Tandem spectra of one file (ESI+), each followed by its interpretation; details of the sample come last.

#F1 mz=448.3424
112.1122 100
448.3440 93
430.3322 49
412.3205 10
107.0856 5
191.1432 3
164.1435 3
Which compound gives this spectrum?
Ion formula C27H46NO4+; adduct and structure open. Class: Steroids and steroid derivatives. (p = 1.00). Retention 9.9 min.
Peaks:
  107.0856 C8H11+
  112.1122 C7H14N+
  412.3205 C27H42NO2+ loss of 2 H2O
  430.3322 C27H44NO3+ loss of H2O
  448.3440 precursor

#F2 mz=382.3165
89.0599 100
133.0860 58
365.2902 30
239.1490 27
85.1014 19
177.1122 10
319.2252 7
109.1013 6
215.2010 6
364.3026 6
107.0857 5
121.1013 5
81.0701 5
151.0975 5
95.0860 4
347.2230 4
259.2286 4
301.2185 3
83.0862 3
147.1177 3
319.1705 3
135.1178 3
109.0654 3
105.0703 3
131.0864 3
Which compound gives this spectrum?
C19H44NO6+; most likely C19H40O6 as [M+NH4]+. No structure assigned. Class: Organooxygen compounds. (p = 0.96). Retention 10.1 min.
Chance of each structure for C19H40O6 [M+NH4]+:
  3,6,9,12,15-Pentaoxatetracosan-1-ol, CCCCCCCCCOCCOCCOCCOCCOCCO (0.30)
  CC(C)CCCCCCOCCOCCOCCOCCOCCO (0.05)
  CCCCCC(C)CCOCCOCCOCCOCCOCCO (0.03)
  none of these (0.62)
Peaks:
  81.0701 C6H9+
  85.1014 C6H13+
  89.0599 C4H9O2+
  95.0860 C7H11+
  107.0857 C8H11+
  109.1013 C8H13+
  121.1013 C9H13+
  133.0860 C6H13O3+
  151.0975 C6H15O4+
  177.1122 C8H17O4+
  239.1490 C10H23O6+
  365.2902 C19H41O6+ loss of NH3

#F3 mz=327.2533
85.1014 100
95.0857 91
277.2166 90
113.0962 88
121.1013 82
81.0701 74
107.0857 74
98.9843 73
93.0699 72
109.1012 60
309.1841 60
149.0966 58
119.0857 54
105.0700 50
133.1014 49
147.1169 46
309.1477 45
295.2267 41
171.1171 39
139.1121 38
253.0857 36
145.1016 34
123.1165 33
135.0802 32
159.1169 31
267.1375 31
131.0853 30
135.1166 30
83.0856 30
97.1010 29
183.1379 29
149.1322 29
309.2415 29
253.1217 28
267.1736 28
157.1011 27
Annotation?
Ion formula C19H35O4+; adduct and structure open. (p = 1.00). Retention 9.7 min.
Peaks:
  81.0701 C6H9+
  83.0856 C6H11+
  85.1014 C6H13+
  93.0699 C7H9+
  95.0857 C7H11+
  97.1010 C7H13+
  105.0700 C8H9+
  107.0857 C8H11+
  109.1012 C8H13+
  113.0962 C7H13O+
  119.0857 C9H11+
  121.1013 C9H13+
  123.1165 C9H15+
  131.0853 C10H11+
  133.1014 C10H13+
  135.0802 C9H11O+
  135.1166 C10H15+
  139.1121 C9H15O+
  145.1016 C11H13+
  147.1169 C11H15+
  149.0966 C10H13O+
  149.1322 C11H17+
  157.1011 C12H13+
  159.1169 C12H15+
  171.1171 C13H15+
  183.1379 C11H19O2+
  277.2166 C18H29O2+ loss of CH6O2
  295.2267 C18H31O3+ loss of CH4O

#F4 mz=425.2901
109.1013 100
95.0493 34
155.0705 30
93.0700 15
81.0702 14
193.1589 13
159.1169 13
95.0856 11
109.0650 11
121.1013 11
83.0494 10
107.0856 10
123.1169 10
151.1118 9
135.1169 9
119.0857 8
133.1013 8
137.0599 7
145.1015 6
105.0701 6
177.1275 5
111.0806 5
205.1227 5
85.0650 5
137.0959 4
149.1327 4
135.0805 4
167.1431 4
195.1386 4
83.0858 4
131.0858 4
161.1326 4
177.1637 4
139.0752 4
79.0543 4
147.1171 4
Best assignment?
C24H41O6+; most likely C24H40O6 as [M+H]+. No structure assigned. (p = 0.95). Retention 9.7 min.
Peaks:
  81.0702 C6H9+
  83.0494 C5H7O+
  83.0858 C6H11+
  85.0650 C5H9O+
  93.0700 C7H9+
  95.0493 C6H7O+
  95.0856 C7H11+
  105.0701 C8H9+
  107.0856 C8H11+
  109.0650 C7H9O+
  109.1013 C8H13+
  111.0806 C7H11O+
  119.0857 C9H11+
  121.1013 C9H13+
  123.1169 C9H15+
  131.0858 C10H11+
  133.1013 C10H13+
  135.0805 C9H11O+
  135.1169 C10H15+
  137.0599 C8H9O2+
  137.0959 C9H13O+
  145.1015 C11H13+
  149.1327 C11H17+
  151.1118 C10H15O+
  155.0705 C8H11O3+
  159.1169 C12H15+
  161.1326 C12H17+
  167.1431 C11H19O+
  177.1275 C12H17O+
  193.1589 C13H21O+
  195.1386 C12H19O2+
  205.1227 C13H17O2+

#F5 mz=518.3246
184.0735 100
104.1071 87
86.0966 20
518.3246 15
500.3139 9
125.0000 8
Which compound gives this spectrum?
LPC 18:3, C26H48NO7P, [M+H]+; lysophosphatidylcholine by its class-specific fragments. The chain is known only by its carbons and double bonds. Retention 9.9 min.
Peaks:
  86.0966 C5H12N+
  104.1071 C5H14NO+
  125.0000 C2H6O4P+
  184.0735 C5H15NO4P+
  500.3139 C26H47NO6P+ loss of H2O
  518.3246 precursor

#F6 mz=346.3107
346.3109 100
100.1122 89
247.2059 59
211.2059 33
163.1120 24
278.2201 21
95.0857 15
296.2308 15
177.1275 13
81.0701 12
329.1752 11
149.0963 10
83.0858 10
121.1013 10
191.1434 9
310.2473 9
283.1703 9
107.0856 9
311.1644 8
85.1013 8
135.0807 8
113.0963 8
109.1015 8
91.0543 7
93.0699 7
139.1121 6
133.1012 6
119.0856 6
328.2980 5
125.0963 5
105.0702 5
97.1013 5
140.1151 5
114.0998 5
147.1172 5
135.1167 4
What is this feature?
C23H40NO+; most likely C23H39NO as [M+H]+. No structure assigned. (p = 0.90). Retention 9.7 min.
Peaks:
  81.0701 C6H9+
  83.0858 C6H11+
  85.1013 C6H13+
  91.0543 C7H7+
  93.0699 C7H9+
  95.0857 C7H11+
  97.1013 C7H13+
  100.1122 C6H14N+
  105.0702 C8H9+
  107.0856 C8H11+
  109.1015 C8H13+
  113.0963 C7H13O+
  119.0856 C9H11+
  121.1013 C9H13+
  125.0963 C8H13O+
  133.1012 C10H13+
  135.0807 C9H11O+
  135.1167 C10H15+
  139.1121 C9H15O+
  147.1172 C11H15+
  149.0963 C10H13O+
  163.1120 C11H15O+
  177.1275 C12H17O+
  191.1434 C13H19O+
  211.2059 C14H27O+
  247.2059 C17H27O+ loss of C6H13N
  346.3109 precursor

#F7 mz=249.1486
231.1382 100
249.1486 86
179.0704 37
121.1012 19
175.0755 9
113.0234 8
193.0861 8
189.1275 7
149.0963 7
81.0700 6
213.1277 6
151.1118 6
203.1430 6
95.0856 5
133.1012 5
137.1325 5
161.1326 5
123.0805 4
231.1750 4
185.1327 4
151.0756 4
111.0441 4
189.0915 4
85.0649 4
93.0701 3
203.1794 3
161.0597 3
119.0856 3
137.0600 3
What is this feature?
C15H21O3+; most likely C15H20O3 as [M+H]+. No structure assigned. (p = 0.77). Retention 9.8 min.
Peaks:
  81.0700 C6H9+
  95.0856 C7H11+
  113.0234 C5H5O3+
  121.1012 C9H13+
  123.0805 C8H11O+
  133.1012 C10H13+
  137.1325 C10H17+
  149.0963 C10H13O+
  151.1118 C10H15O+ loss of C5H6O2
  161.1326 C12H17+ loss of C3H4O3
  175.0755 C11H11O2+ loss of C4H10O
  179.0704 C10H11O3+ loss of C5H10
  185.1327 C14H17+ loss of CH2O2 + H2O
  189.1275 C13H17O+ loss of C2H4O2
  193.0861 C11H13O3+ loss of C4H8
  203.1430 C14H19O+ loss of CH2O2
  213.1277 C15H17O+ loss of 2 H2O
  231.1382 C15H19O2+ loss of H2O
  249.1486 precursor

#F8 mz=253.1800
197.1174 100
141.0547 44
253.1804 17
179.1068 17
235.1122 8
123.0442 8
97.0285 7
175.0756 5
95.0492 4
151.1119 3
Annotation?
Ion formula C15H25O3+; adduct and structure open. (p = 1.00). Retention 10.0 min.
Peaks:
  97.0285 C5H5O2+
  123.0442 C7H7O2+
  141.0547 C7H9O3+
  179.1068 C11H15O2+ loss of C4H10O
  197.1174 C11H17O3+ loss of C4H8
  253.1804 precursor

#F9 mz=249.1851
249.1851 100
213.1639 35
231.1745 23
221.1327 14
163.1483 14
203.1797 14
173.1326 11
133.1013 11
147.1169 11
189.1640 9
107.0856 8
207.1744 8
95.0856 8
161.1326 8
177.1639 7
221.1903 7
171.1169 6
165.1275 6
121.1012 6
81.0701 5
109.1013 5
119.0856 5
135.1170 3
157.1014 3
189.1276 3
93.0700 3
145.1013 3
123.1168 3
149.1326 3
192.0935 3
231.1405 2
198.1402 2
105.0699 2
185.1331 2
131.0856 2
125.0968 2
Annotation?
Ion formula C16H25O2+; adduct and structure open. (p = 1.00). Retention 10.0 min.
Peaks:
  81.0701 C6H9+
  93.0700 C7H9+
  95.0856 C7H11+
  105.0699 C8H9+
  107.0856 C8H11+
  109.1013 C8H13+
  119.0856 C9H11+
  121.1012 C9H13+
  123.1168 C9H15+
  125.0968 C8H13O+
  131.0856 C10H11+
  133.1013 C10H13+
  135.1170 C10H15+
  145.1013 C11H13+
  147.1169 C11H15+
  149.1326 C11H17+
  161.1326 C12H17+ loss of C4H8O2
  163.1483 C12H19+ loss of C4H6O2
  165.1275 C11H17O+ loss of C5H8O
  171.1169 C13H15+ loss of C3H10O2
  173.1326 C13H17+ loss of C3H8O2
  177.1639 C13H21+ loss of C3H4O2
  185.1331 C14H17+ loss of C2H8O2
  189.1276 C13H17O+ loss of C3H8O
  189.1640 C14H21+ loss of C2H4O2
  203.1797 C15H23+ loss of CH2O2
  207.1744 C14H23O+ loss of C2H2O
  213.1639 C16H21+ loss of 2 H2O
  221.1903 C15H25O+ loss of CO
  231.1745 C16H23O+ loss of H2O
  249.1851 precursor

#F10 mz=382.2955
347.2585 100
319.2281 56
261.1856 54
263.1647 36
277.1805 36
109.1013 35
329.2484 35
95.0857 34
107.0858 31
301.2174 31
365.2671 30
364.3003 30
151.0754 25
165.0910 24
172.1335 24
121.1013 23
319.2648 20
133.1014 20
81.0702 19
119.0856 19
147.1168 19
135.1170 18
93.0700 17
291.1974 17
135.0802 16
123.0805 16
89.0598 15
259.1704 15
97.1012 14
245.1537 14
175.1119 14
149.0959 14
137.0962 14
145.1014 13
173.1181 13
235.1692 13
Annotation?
Ion formula C22H40NO4+; adduct and structure open. (p = 1.00). Retention 9.9 min.
Peaks:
  81.0702 C6H9+
  93.0700 C7H9+
  95.0857 C7H11+
  97.1012 C7H13+
  107.0858 C8H11+
  109.1013 C8H13+
  119.0856 C9H11+
  121.1013 C9H13+
  123.0805 C8H11O+
  133.1014 C10H13+
  135.0802 C9H11O+
  135.1170 C10H15+
  137.0962 C9H13O+
  145.1014 C11H13+
  147.1168 C11H15+
  149.0959 C10H13O+
  151.0754 C9H11O2+
  165.0910 C10H13O2+
  172.1335 C9H18NO2+
  173.1181 C9H17O3+
  175.1119 C12H15O+
  235.1692 C15H23O2+
  301.2174 C20H29O2+ loss of C2H11NO2
  319.2281 C20H31O3+ loss of C2H9NO
  329.2484 C22H33O2+ loss of 2 H2O + NH3
  347.2585 C22H35O3+ loss of H2O + NH3

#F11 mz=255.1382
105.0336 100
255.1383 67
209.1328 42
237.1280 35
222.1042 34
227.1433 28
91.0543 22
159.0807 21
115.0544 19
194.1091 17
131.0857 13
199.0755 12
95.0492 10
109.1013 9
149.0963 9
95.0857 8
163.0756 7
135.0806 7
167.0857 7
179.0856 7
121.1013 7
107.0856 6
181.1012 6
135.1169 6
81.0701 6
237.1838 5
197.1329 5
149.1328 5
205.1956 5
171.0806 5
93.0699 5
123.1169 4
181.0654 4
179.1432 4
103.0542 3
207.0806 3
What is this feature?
Ion formula C17H19O2+; adduct and structure open. (p = 1.00). Retention 10.0 min.
Peaks:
  81.0701 C6H9+
  91.0543 C7H7+
  93.0699 C7H9+
  95.0492 C6H7O+
  95.0857 C7H11+
  105.0336 C7H5O+
  107.0856 C8H11+
  109.1013 C8H13+
  115.0544 C9H7+
  121.1013 C9H13+
  123.1169 C9H15+
  131.0857 C10H11+
  135.0806 C9H11O+
  135.1169 C10H15+
  149.0963 C10H13O+
  159.0807 C11H11O+ loss of C6H8O
  163.0756 C10H11O2+ loss of C7H8
  167.0857 C13H11+ loss of C4H8O2
  171.0806 C12H11O+ loss of C5H8O
  179.0856 C14H11+ loss of C3H8O2
  181.1012 C14H13+ loss of C3H6O2
  194.1091 C15H14+•
  197.1329 C15H17+ loss of C2H2O2
  199.0755 C13H11O2+ loss of C4H8
  209.1328 C16H17+ loss of CH2O2
  222.1042 C16H14O+•
  227.1433 C16H19O+ loss of CO
  237.1280 C17H17O+ loss of H2O
  255.1383 precursor

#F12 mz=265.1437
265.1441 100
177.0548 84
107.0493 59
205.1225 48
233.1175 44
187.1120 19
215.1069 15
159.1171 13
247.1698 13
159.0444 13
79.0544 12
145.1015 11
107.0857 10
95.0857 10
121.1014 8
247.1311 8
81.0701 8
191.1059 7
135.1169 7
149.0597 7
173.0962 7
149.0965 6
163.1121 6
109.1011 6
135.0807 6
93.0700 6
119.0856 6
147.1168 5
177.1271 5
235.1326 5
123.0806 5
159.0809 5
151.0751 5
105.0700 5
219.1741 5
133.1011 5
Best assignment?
Ion formula C15H21O4+; adduct and structure open. (p = 1.00). Retention 9.9 min.
Peaks:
  79.0544 C6H7+
  81.0701 C6H9+
  93.0700 C7H9+
  95.0857 C7H11+
  105.0700 C8H9+
  107.0493 C7H7O+
  107.0857 C8H11+
  109.1011 C8H13+
  119.0856 C9H11+
  121.1014 C9H13+
  123.0806 C8H11O+
  133.1011 C10H13+
  135.0807 C9H11O+
  135.1169 C10H15+
  145.1015 C11H13+
  147.1168 C11H15+
  149.0597 C9H9O2+
  149.0965 C10H13O+
  151.0751 C9H11O2+
  159.0809 C11H11O+
  159.1171 C12H15+
  163.1121 C11H15O+
  173.0962 C12H13O+ loss of C3H8O3
  177.0548 C10H9O3+ loss of C5H12O
  177.1271 C12H17O+ loss of C3H4O3
  187.1120 C13H15O+ loss of C2H6O3
  191.1059 C12H15O2+ loss of C3H6O2
  205.1225 C13H17O2+ loss of C2H4O2
  215.1069 C14H15O2+ loss of CH6O2
  233.1175 C14H17O3+ loss of CH4O
  235.1326 C14H19O3+ loss of CH2O
  265.1441 precursor

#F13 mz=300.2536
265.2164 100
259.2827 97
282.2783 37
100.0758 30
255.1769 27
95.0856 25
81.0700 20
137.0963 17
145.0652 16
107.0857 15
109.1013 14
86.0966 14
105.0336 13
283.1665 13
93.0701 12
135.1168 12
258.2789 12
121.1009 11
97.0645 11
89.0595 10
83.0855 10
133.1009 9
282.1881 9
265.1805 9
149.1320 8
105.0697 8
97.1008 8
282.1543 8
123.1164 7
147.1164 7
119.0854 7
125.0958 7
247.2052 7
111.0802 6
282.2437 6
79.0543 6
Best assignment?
Ion formula C17H34NO3+; adduct and structure open. (p = 0.98). Retention 9.8 min.
Peaks:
  79.0543 C6H7+
  81.0700 C6H9+
  83.0855 C6H11+
  93.0701 C7H9+
  95.0856 C7H11+
  97.0645 C6H9O+
  97.1008 C7H13+
  105.0336 C7H5O+
  105.0697 C8H9+
  107.0857 C8H11+
  109.1013 C8H13+
  111.0802 C7H11O+
  119.0854 C9H11+
  121.1009 C9H13+
  123.1164 C9H15+
  125.0958 C8H13O+
  133.1009 C10H13+
  135.1168 C10H15+
  137.0963 C9H13O+
  147.1164 C11H15+
  149.1320 C11H17+
  247.2052 C17H27O+ loss of 2 H2O + NH3
  265.2164 C17H29O2+ loss of H2O + NH3
  282.2437 C17H32NO2+ loss of H2O

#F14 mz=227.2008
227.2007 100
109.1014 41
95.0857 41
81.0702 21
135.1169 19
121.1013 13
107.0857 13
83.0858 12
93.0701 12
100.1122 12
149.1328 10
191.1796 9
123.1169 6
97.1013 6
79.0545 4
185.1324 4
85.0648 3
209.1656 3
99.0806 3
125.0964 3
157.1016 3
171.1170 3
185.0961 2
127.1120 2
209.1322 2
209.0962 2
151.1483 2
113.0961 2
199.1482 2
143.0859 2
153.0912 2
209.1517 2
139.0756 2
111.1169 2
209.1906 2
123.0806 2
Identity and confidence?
Ion formula C14H27O2+; adduct and structure open. (p = 1.00). Retention 10.0 min.
Peaks:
  79.0545 C6H7+
  81.0702 C6H9+
  83.0858 C6H11+
  85.0648 C5H9O+
  93.0701 C7H9+
  95.0857 C7H11+
  97.1013 C7H13+
  99.0806 C6H11O+
  107.0857 C8H11+
  109.1014 C8H13+
  113.0961 C7H13O+
  121.1013 C9H13+
  123.1169 C9H15+
  125.0964 C8H13O+
  127.1120 C8H15O+
  149.1328 C11H17+ loss of C3H10O2
  151.1483 C11H19+ loss of C3H8O2
  191.1796 C14H23+ loss of 2 H2O
  227.2007 precursor

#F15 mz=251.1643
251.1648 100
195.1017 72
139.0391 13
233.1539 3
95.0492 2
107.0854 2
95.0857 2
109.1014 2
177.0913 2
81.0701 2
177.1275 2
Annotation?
Ion formula C15H23O3+; adduct and structure open. Class: Benzene and substituted derivatives. (p = 1.00). Retention 9.8 min.
Peaks:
  139.0391 C7H7O3+
  195.1017 C11H15O3+ loss of C4H8
  233.1539 C15H21O2+ loss of H2O
  251.1648 precursor

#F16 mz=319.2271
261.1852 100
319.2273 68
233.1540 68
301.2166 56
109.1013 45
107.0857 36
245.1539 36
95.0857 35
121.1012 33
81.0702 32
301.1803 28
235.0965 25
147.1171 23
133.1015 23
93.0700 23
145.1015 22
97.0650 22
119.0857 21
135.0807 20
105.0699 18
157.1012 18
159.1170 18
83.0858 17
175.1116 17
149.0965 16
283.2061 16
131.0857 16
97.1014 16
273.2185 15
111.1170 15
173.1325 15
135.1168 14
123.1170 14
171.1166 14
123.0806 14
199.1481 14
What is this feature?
Ion formula C20H31O3+; adduct and structure open. (p = 1.00). Retention 10.0 min.
Peaks:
  81.0702 C6H9+
  83.0858 C6H11+
  93.0700 C7H9+
  95.0857 C7H11+
  97.0650 C6H9O+
  97.1014 C7H13+
  105.0699 C8H9+
  107.0857 C8H11+
  109.1013 C8H13+
  111.1170 C8H15+
  119.0857 C9H11+
  121.1012 C9H13+
  123.0806 C8H11O+
  123.1170 C9H15+
  131.0857 C10H11+
  133.1015 C10H13+
  135.0807 C9H11O+
  135.1168 C10H15+
  145.1015 C11H13+
  147.1171 C11H15+
  149.0965 C10H13O+
  157.1012 C12H13+
  159.1170 C12H15+
  171.1166 C13H15+
  173.1325 C13H17+
  175.1116 C12H15O+
  199.1481 C15H19+
  233.1540 C15H21O2+ loss of C5H10O
  245.1539 C16H21O2+ loss of C4H10O
  261.1852 C17H25O2+ loss of C3H6O
  283.2061 C20H27O+ loss of 2 H2O
  301.2166 C20H29O2+ loss of H2O
  319.2273 precursor

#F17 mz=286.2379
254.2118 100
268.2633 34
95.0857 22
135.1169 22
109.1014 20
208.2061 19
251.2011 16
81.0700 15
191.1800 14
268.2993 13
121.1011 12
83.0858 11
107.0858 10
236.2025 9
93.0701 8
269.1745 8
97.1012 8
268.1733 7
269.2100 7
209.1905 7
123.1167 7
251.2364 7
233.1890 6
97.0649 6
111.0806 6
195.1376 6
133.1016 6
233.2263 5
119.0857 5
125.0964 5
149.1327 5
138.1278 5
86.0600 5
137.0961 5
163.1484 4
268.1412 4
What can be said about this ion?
C16H32NO3+; most likely C16H31NO3 as [M+H]+. No structure assigned. (p = 0.94). Retention 10.0 min.
Peaks:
  81.0700 C6H9+
  83.0858 C6H11+
  86.0600 C4H8NO+
  93.0701 C7H9+
  95.0857 C7H11+
  97.0649 C6H9O+
  97.1012 C7H13+
  107.0858 C8H11+
  109.1014 C8H13+
  111.0806 C7H11O+
  119.0857 C9H11+
  121.1011 C9H13+
  123.1167 C9H15+
  125.0964 C8H13O+
  133.1016 C10H13+
  135.1169 C10H15+
  137.0961 C9H13O+
  138.1278 C9H16N+
  149.1327 C11H17+
  191.1800 C14H23+ loss of C2H9NO3
  208.2061 C14H26N+ loss of C2H6O3
  209.1905 C14H25O+ loss of C2H7NO2
  251.2011 C16H27O2+ loss of H2O + NH3
  254.2118 C15H28NO2+ loss of CH4O

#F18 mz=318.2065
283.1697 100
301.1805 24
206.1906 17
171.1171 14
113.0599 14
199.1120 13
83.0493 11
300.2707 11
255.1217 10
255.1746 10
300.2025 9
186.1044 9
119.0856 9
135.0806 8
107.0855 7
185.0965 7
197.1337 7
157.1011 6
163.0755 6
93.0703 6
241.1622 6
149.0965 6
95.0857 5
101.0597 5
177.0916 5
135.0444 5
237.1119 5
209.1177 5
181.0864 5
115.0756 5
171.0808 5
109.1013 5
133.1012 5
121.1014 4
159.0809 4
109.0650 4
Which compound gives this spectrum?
Ion formula C19H28NO3+; adduct and structure open. (p = 1.00). Retention 9.8 min.
Peaks:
  83.0493 C5H7O+
  93.0703 C7H9+
  95.0857 C7H11+
  101.0597 C5H9O2+
  107.0855 C8H11+
  109.0650 C7H9O+
  109.1013 C8H13+
  113.0599 C6H9O2+
  115.0756 C6H11O2+
  119.0856 C9H11+
  121.1014 C9H13+
  133.1012 C10H13+
  135.0444 C8H7O2+
  135.0806 C9H11O+
  149.0965 C10H13O+
  157.1011 C12H13+
  159.0809 C11H11O+
  163.0755 C10H11O2+
  171.0808 C12H11O+
  171.1171 C13H15+
  177.0916 C11H13O2+
  181.0864 C10H13O3+
  185.0965 C13H13O+
  197.1337 C15H17+
  199.1120 C14H15O+
  206.1906 C14H24N+
  209.1177 C12H17O3+
  255.1746 C18H23O+ loss of CH5NO2
  283.1697 C19H23O2+ loss of H2O + NH3
  301.1805 C19H25O3+ loss of NH3

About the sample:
Source given for the study: environmental samples
Acquired on: Q Exactive
Study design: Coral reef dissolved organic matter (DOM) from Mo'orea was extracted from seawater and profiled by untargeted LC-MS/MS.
Method: Q Exactive LC-MS/MS, PPL extract
Setting: coral reef, Mo'orea
Material: seawater DOM (PPL extract)
Dataset: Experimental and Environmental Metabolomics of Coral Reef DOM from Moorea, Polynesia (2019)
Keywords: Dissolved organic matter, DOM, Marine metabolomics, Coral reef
